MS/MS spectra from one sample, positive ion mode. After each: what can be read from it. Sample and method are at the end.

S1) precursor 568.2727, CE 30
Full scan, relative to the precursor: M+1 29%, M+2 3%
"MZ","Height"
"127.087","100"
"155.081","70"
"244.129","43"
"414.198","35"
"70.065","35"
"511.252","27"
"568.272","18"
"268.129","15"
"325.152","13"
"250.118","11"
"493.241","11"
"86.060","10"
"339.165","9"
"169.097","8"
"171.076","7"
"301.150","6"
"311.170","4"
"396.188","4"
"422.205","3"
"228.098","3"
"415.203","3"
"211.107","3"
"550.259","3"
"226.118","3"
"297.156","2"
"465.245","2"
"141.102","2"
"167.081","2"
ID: C24H38N7O9+; most likely C24H37N7O9 as [M+H]+. No structure assigned. Class: Polypeptides. (p = 0.95). RT = 107 s.
Peak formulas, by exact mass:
- m/z 568.272 C24H38N7O9+ (precursor)
- m/z 511.252 C22H35N6O8+ (C2H3NO lost)
- m/z 493.241 C22H33N6O7+ (C2H5NO2 lost)
- m/z 414.198 C17H28N5O7+
- m/z 339.165 C14H27O9+
- m/z 325.152 C16H23NO6+•
- m/z 268.129 C12H18N3O4+
- m/z 250.118 C12H16N3O3+
- m/z 244.129 C10H18N3O4+
- m/z 171.076 C7H11N2O3+
- m/z 169.097 C8H13N2O2+
- m/z 155.081 C7H11N2O2+
- m/z 127.087 C6H11N2O+
- m/z 86.060 C4H8NO+
- m/z 70.065 C4H8N+

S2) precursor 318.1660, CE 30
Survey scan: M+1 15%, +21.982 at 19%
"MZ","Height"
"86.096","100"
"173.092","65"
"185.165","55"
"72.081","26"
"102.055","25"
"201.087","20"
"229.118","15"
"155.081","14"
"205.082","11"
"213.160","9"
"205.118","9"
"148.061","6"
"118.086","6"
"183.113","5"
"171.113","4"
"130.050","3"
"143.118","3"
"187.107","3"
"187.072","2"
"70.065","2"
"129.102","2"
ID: C13H24N3O6+; most likely C13H23N3O6 as [M+H]+. No structure assigned. Class: Polypeptides. (p = 0.94). RT = 113 s.
Peak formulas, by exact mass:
- m/z 229.118 C10H17N2O4+ (C3H7NO2 lost)
- m/z 213.160 C11H21N2O2+
- m/z 205.118 C8H17N2O4+
- m/z 205.082 C7H13N2O5+
- m/z 201.087 C8H13N2O4+
- m/z 185.165 C10H21N2O+
- m/z 183.113 C9H15N2O2+
- m/z 173.092 C7H13N2O3+
- m/z 155.081 C7H11N2O2+
- m/z 148.061 C5H10NO4+
- m/z 118.086 C5H12NO2+
- m/z 102.055 C4H8NO2+
- m/z 86.096 C5H12N+
- m/z 72.081 C4H10N+

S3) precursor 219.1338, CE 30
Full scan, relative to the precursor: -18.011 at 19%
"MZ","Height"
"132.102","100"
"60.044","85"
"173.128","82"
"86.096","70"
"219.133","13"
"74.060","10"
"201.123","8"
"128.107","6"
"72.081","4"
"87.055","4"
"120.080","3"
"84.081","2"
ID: C9H18N2O4, seen as [M+H]+. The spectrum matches Serylleucine, CC(C)CC(NC(=O)C(N)CO)C(=O)O (MSI level 2). The spectrum does not separate it from Ser-Ile (CCC(C)C(NC(=O)C(N)CO)C(=O)O). Class: Organic acids and derivatives > Carboxylic acids and derivatives. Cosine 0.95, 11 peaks. RT = 118 s.
Peak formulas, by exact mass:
- m/z 219.133 C9H19N2O4+ (precursor)
- m/z 201.123 C9H17N2O3+ (H2O lost)
- m/z 173.128 C8H17N2O2+ (CH2O2 lost)
- m/z 132.102 C6H14NO2+ (C3H5NO2 lost)
- m/z 128.107 C7H14NO+ (C2H5NO3 lost)
- m/z 87.055 C3H7N2O+
- m/z 86.096 C5H12N+
- m/z 84.081 C5H10N+
- m/z 74.060 C3H8NO+
- m/z 72.081 C4H10N+
- m/z 60.044 C2H6NO+

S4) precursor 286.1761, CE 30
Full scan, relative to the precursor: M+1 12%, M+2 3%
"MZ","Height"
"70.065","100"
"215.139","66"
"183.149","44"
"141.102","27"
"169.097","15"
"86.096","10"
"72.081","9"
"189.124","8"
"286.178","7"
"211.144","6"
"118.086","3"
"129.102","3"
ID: C13H24N3O4+; most likely C13H23N3O4 as [M+H]+. No structure assigned. (p = 0.95). RT = 132 s.
Chance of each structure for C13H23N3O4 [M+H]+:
- Ala-Val-Pro, CC(N)C(=O)NC(C(=O)N1CCCC1C(=O)O)C(C)C 30%
- not listed 70%
Peak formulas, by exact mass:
- m/z 286.178 C13H24N3O4+ (precursor)
- m/z 215.139 C10H19N2O3+ (C3H5NO lost)
- m/z 211.144 C11H19N2O2+ (C2H5NO2 lost)
- m/z 189.124 C8H17N2O3+ (C5H7NO lost)
- m/z 183.149 C10H19N2O+
- m/z 169.097 C8H13N2O2+
- m/z 141.102 C7H13N2O+
- m/z 86.096 C5H12N+
- m/z 72.081 C4H10N+
- m/z 70.065 C4H8N+

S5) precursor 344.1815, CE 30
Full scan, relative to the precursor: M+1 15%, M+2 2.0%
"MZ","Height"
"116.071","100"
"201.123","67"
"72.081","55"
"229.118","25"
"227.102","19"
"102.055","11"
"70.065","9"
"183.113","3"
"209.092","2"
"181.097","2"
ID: C15H26N3O6+; most likely C15H25N3O6 as [M+H]+. No structure assigned. Class: Carboxylic acids and derivatives. (p = 1.00). RT = 140 s.
Chance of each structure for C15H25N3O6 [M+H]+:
- Val-Glu-Pro, CC(C)C(N)C(=O)NC(CCC(=O)O)C(=O)N1CCCC1C(=O)O 38%
- Glu-Val-Pro, CC(C)C(NC(=O)C(N)CCC(=O)O)C(=O)N1CCCC1C(=O)O 11%
- not listed 51%
Peak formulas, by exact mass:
- m/z 229.118 C10H17N2O4+
- m/z 227.102 C10H15N2O4+
- m/z 201.123 C9H17N2O3+
- m/z 116.071 C5H10NO2+
- m/z 102.055 C4H8NO2+
- m/z 72.081 C4H10N+
- m/z 70.065 C4H8N+

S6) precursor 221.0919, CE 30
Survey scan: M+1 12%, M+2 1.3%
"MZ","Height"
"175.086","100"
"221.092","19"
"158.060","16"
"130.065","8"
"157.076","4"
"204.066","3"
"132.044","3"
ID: C11H13N2O3+; most likely C11H12N2O3 as [M+H]+. No structure assigned. Class: Indoles and derivatives. (p = 0.97). RT = 141 s.
Chance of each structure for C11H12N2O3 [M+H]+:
- Oxindolylalanine, NC(CC1C(=O)Nc2ccccc21)C(=O)O 52%
- O=C(O)C1CC2c3ccccc3NOC2N1 4%
- 2-(3-amino-2-oxo-3,4-dihydro-1H-quinolin-4-yl)acetic acid, NC1C(=O)Nc2ccccc2C1CC(=O)O 4%
- O=C(O)C1CC2(O)c3ccccc3NC2N1 3%
- not listed 37%
Peak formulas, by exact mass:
- m/z 221.092 C11H13N2O3+ (precursor)
- m/z 175.086 C10H11N2O+ (CH2O2 lost)
- m/z 158.060 C10H8NO+ (CH5NO2 lost)
- m/z 157.076 C10H9N2+ (CH2O2 + H2O lost)
- m/z 130.065 C9H8N+ (C2H5NO3 lost)

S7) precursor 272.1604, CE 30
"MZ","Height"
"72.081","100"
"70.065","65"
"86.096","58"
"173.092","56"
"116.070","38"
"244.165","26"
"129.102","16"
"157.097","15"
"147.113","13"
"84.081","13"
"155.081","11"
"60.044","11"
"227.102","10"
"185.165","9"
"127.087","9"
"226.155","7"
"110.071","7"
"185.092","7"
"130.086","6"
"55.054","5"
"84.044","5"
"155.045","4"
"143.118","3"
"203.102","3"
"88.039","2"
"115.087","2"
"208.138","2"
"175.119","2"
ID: C12H22N3O4+; most likely C12H21N3O4 as [M+H]+. No structure assigned. (p = 0.97). RT = 144 s.
Chance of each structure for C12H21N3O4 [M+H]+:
- Val-Gly-Pro, CC(C)C(N)C(=O)NCC(=O)N1CCCC1C(=O)O 18%
- Gly-Val-Pro, CC(C)C(NC(=O)CN)C(=O)N1CCCC1C(=O)O 7%
- not listed 75%
Peak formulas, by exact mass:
- m/z 244.165 C11H22N3O3+ (CO lost)
- m/z 227.102 C10H15N2O4+ (C2H7N lost)
- m/z 226.155 C11H20N3O2+ (CH2O2 lost)
- m/z 185.165 C10H21N2O+ (C2HNO3 lost)
- m/z 185.092 C8H13N2O3+ (C4H9NO lost)
- m/z 173.092 C7H13N2O3+ (C5H9NO lost)
- m/z 157.097 C7H13N2O2+
- m/z 155.081 C7H11N2O2+
- m/z 147.113 C6H15N2O2+
- m/z 130.086 C6H12NO2+
- m/z 129.102 C6H13N2O+
- m/z 127.087 C6H11N2O+
- m/z 116.070 C5H10NO2+
- m/z 110.071 C5H8N3+
- m/z 86.096 C5H12N+
- m/z 84.081 C5H10N+
- m/z 84.044 C4H6NO+
- m/z 72.081 C4H10N+
- m/z 70.065 C4H8N+
- m/z 60.044 C2H6NO+
- m/z 55.054 C4H7+

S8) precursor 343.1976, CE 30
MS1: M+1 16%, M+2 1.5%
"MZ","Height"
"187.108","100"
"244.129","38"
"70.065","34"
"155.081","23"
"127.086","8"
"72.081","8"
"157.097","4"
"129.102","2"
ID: C15H27N4O5+; most likely C15H26N4O5 as [M+H]+. No structure assigned. Class: Polypeptides. (p = 0.97). RT = 145 s.
Chance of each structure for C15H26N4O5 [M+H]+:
- CC(NC(=O)C1CCCN1C(=O)CNC(=O)C(N)C(C)C)C(=O)O (in silico) 22%
- not listed 78%
Peak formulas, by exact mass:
- m/z 244.129 C10H18N3O4+ (C5H9NO lost)
- m/z 187.108 C8H15N2O3+
- m/z 157.097 C7H13N2O2+
- m/z 155.081 C7H11N2O2+
- m/z 127.086 C6H11N2O+
- m/z 72.081 C4H10N+
- m/z 70.065 C4H8N+

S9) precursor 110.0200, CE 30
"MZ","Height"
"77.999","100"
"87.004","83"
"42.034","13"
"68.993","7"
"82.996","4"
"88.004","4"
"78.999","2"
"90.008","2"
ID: No annotation. RT = 151 s

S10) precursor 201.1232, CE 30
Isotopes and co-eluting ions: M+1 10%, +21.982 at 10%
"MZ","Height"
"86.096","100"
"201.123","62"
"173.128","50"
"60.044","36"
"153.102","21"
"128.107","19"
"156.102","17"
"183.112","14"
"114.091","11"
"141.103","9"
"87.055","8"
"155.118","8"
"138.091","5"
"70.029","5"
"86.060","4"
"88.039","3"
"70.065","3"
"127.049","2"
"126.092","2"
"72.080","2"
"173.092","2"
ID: The ion is C9H17N2O3+. Possibly formed in the source. (p = 1.00). RT = 162 s.
Peak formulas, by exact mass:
- m/z 201.123 C9H17N2O3+ (precursor)
- m/z 183.112 C9H15N2O2+ (H2O lost)
- m/z 173.128 C8H17N2O2+ (CO lost)
- m/z 156.102 C8H14NO2+ (CH3NO lost)
- m/z 155.118 C8H15N2O+ (CH2O2 lost)
- m/z 153.102 C8H13N2O+ (CH4O2 lost)
- m/z 141.103 C7H13N2O+ (C2H4O2 lost)
- m/z 138.091 C8H12NO+ (CH5NO2 lost)
- m/z 128.107 C7H14NO+ (C2H3NO2 lost)
- m/z 114.091 C6H12NO+ (C3H5NO2 lost)
- m/z 87.055 C3H7N2O+
- m/z 86.096 C5H12N+
- m/z 70.029 C3H4NO+
- m/z 60.044 C2H6NO+

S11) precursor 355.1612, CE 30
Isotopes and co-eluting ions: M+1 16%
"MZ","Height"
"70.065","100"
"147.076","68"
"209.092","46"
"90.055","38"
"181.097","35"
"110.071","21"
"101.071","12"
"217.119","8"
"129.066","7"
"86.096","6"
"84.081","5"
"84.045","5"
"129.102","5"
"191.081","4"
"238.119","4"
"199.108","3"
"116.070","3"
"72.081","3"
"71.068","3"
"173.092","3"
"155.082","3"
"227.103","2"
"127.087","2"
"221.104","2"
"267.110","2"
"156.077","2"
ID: C15H23N4O6+; most likely C15H22N4O6 as [M+H]+. No structure assigned. (p = 0.84). RT = 167 s.
Peak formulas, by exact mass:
- m/z 217.119 C9H17N2O4+
- m/z 209.092 C10H13N2O3+
- m/z 191.081 C10H11N2O2+
- m/z 181.097 C9H13N2O2+
- m/z 147.076 C5H11N2O3+
- m/z 129.102 C6H13N2O+
- m/z 129.066 C5H9N2O2+
- m/z 110.071 C5H8N3+
- m/z 101.071 C4H9N2O+
- m/z 90.055 C3H8NO2+
- m/z 86.096 C5H12N+
- m/z 84.081 C5H10N+
- m/z 84.045 C4H6NO+
- m/z 70.065 C4H8N+

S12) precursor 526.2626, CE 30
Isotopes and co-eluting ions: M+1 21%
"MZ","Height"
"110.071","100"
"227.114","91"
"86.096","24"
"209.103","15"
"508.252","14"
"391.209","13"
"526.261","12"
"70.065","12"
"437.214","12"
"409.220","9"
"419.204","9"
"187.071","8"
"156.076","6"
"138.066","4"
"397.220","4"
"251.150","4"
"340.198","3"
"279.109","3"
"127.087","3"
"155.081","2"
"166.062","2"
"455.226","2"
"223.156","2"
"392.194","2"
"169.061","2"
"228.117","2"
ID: C22H36N7O8+; most likely C22H35N7O8 as [M+H]+. No structure assigned. Class: Polypeptides. (p = 0.98). RT = 172 s.
Chance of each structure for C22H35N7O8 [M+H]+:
- CCC(C)C(NC(=O)CNC(=O)C(N)CCC(=O)O)C(=O)NC(Cc1cnc[nH]1)C(=O)NC(C)C(=O)O (in silico) 14%
- CC(C)CC(NC(=O)CNC(=O)C(N)CCC(=O)O)C(=O)NC(Cc1cnc[nH]1)C(=O)NC(C)C(=O)O 8%
- not listed 78%
Peak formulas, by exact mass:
- m/z 526.261 C22H36N7O8+ (precursor)
- m/z 508.252 C22H34N7O7+ (H2O lost)
- m/z 437.214 C19H29N6O6+ (C3H7NO2 lost)
- m/z 419.204 C19H27N6O5+
- m/z 409.220 C18H29N6O5+
- m/z 391.209 C18H27N6O4+
- m/z 227.114 C9H15N4O3+
- m/z 209.103 C9H13N4O2+
- m/z 187.071 C7H11N2O4+
- m/z 156.076 C6H10N3O2+
- m/z 138.066 C6H8N3O+
- m/z 110.071 C5H8N3+
- m/z 86.096 C5H12N+
- m/z 70.065 C4H8N+

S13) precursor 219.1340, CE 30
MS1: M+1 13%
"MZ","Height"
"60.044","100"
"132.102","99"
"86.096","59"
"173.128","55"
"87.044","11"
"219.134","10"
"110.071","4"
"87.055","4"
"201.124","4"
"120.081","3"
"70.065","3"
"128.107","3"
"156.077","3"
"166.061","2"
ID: [M+H]+ of Serylleucine (C9H18N2O4); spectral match. CC(C)CC(NC(=O)C(N)CO)C(=O)O Isomers are not excluded. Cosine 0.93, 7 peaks. RT = 173 s.
Peak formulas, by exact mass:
- m/z 219.134 C9H19N2O4+ (precursor)
- m/z 201.124 C9H17N2O3+ (H2O lost)
- m/z 173.128 C8H17N2O2+ (CH2O2 lost)
- m/z 132.102 C6H14NO2+ (C3H5NO2 lost)
- m/z 128.107 C7H14NO+ (C2H5NO3 lost)
- m/z 87.055 C3H7N2O+
- m/z 86.096 C5H12N+
- m/z 70.065 C4H8N+
- m/z 60.044 C2H6NO+

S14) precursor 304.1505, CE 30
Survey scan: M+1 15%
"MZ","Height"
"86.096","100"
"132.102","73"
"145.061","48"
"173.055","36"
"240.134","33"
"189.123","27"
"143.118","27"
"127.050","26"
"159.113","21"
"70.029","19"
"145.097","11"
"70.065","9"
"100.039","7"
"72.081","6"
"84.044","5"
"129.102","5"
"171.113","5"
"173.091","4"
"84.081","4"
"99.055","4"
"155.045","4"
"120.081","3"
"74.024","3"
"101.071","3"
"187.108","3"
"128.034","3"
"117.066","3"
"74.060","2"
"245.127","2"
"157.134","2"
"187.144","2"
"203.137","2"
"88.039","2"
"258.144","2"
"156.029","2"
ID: C12H22N3O6+; most likely C12H21N3O6 as [M+H]+. No structure assigned. Class: Polypeptides. (p = 0.98). RT = 183 s.
Chance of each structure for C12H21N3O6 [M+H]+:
- Asp-Gly-Leu, CC(C)CC(NC(=O)CNC(=O)C(N)CC(=O)O)C(=O)O 16%
- Asp-Gly-Ile, CCC(C)C(NC(=O)CNC(=O)C(N)CC(=O)O)C(=O)O 9%
- not listed 75%
Peak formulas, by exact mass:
- m/z 240.134 C11H18N3O3+ (CH2O2 + H2O lost)
- m/z 189.123 C8H17N2O3+
- m/z 173.055 C6H9N2O4+
- m/z 171.113 C8H15N2O2+
- m/z 159.113 C7H15N2O2+
- m/z 145.097 C6H13N2O2+
- m/z 145.061 C5H9N2O3+
- m/z 143.118 C7H15N2O+
- m/z 132.102 C6H14NO2+
- m/z 129.102 C6H13N2O+
- m/z 127.050 C5H7N2O2+
- m/z 100.039 C4H6NO2+
- m/z 86.096 C5H12N+
- m/z 84.044 C4H6NO+
- m/z 72.081 C4H10N+
- m/z 70.065 C4H8N+
- m/z 70.029 C3H4NO+

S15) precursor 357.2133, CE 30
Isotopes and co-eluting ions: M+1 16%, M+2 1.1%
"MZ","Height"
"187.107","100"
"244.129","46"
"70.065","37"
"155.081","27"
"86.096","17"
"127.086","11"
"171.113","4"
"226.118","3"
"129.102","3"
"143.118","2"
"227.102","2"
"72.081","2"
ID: C16H29N4O5+; most likely C16H28N4O5 as [M+H]+. No structure assigned. (p = 0.96). RT = 184 s.
Chance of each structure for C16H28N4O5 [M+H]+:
- CC(C)CC(N)C(=O)NCC(=O)N1CCCC1C(=O)NC(C)C(=O)O (in silico) 9%
- CCC(C)C(N)C(=O)NCC(=O)N1CCCC1C(=O)NC(C)C(=O)O (in silico) 8%
- not listed 83%
Peak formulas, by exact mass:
- m/z 244.129 C10H18N3O4+
- m/z 187.107 C8H15N2O3+
- m/z 171.113 C8H15N2O2+
- m/z 155.081 C7H11N2O2+
- m/z 127.086 C6H11N2O+
- m/z 86.096 C5H12N+
- m/z 70.065 C4H8N+

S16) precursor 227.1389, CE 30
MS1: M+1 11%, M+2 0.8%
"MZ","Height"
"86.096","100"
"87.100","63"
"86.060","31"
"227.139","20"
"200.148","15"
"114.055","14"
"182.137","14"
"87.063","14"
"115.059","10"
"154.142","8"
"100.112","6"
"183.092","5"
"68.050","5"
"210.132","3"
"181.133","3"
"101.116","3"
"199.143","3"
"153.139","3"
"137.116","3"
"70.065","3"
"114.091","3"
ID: C11H19N2O3+; most likely C11H18N2O3 as [M+H]+. No structure assigned. (p = 0.97). RT = 206 s.
Chance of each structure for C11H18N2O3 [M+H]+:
- CC(C)CC1NC(=O)C2C(O)CCN2C1=O 18%
- CC(C)CC1N=C(O)C2CCC(O)N2C1=O 7%
- cyclo(2-Hydroxy-Pro-Leu), CC(C)CC1NC(=O)C2(O)CCCN2C1=O 4%
- cyclo(L-Leu-L-4-Hyp), CC(C)CC1NC(=O)C2CC(O)CN2C1=O 3%
- not listed 68%
Peak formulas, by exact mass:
- m/z 227.139 C11H19N2O3+ (precursor)
- m/z 114.055 C5H8NO2+
- m/z 100.112 C6H14N+
- m/z 86.096 C5H12N+
- m/z 86.060 C4H8NO+
- m/z 68.050 C4H6N+

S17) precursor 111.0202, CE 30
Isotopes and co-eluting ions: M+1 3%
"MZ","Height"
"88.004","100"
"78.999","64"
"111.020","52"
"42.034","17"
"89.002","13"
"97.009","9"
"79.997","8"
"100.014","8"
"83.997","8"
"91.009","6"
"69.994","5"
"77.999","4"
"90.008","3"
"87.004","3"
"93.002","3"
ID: Not annotated. RT = 234 s

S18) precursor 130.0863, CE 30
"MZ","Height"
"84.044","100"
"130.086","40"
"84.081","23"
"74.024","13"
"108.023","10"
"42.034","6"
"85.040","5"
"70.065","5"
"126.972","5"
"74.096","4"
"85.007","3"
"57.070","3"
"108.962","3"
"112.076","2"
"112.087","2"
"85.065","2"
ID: The ion is C6H12NO2+. Class: Carboxylic acids and derivatives. Possibly formed in the source. (p = 1.00). RT = 248 s.
Peak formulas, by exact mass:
- m/z 130.086 C6H12NO2+ (precursor)
- m/z 84.081 C5H10N+ (CH2O2 lost)
- m/z 84.044 C4H6NO+ (C2H6O lost)
- m/z 74.096 C4H12N+ (C2O2 lost)
- m/z 74.024 C2H4NO2+ (C4H8 lost)
- m/z 70.065 C4H8N+ (C2H4O2 lost)
- m/z 42.034 C2H4N+ (C4H8O2 lost)

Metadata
Organism: Lacticaseibacillus casei
Mass spectrometer: Thermo Orbitrap Exploris 120
Sample: genotype: evolved strain; medium: MRS; dose: 1.5 mM; time: 2 hours; treatment: hydrogen peroxide oxidative stress; material: bacterial cells; method: positive ion mode, reversed phase
Study: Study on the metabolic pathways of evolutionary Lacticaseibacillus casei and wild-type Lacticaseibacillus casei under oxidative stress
